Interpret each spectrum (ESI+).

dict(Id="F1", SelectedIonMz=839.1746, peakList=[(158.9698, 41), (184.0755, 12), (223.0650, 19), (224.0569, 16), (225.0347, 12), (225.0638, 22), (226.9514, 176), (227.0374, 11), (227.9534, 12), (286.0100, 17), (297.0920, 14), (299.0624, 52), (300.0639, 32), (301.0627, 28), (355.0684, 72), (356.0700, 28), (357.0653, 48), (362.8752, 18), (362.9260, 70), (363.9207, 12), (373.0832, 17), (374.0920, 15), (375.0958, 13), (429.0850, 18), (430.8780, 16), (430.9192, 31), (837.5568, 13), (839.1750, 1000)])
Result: Unassigned. RT = 10.1 min

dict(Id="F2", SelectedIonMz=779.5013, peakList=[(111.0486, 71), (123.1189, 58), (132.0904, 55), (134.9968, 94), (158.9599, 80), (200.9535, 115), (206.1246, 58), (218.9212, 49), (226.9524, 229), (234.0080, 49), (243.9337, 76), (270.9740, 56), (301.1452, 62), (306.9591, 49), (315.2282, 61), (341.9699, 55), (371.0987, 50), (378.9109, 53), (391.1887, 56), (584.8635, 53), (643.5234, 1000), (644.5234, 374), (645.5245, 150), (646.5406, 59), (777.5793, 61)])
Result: Unassigned. RT = 10.4 min

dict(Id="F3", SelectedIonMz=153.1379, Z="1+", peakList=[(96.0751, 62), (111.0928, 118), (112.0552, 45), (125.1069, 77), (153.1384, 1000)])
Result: Fragments: 125.1069 C7H13N2+, 111.0928 C6H11N2+. Ion formula C9H17N2+; adduct and structure open. RT = 10.5 min

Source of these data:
Source given for the study: animalia
Instrument: maXis
Preparation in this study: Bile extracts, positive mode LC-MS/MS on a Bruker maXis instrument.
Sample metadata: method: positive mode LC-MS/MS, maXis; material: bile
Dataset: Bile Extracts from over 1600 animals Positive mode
Tags: Bile Acids, Animals, Bile Salts
Repository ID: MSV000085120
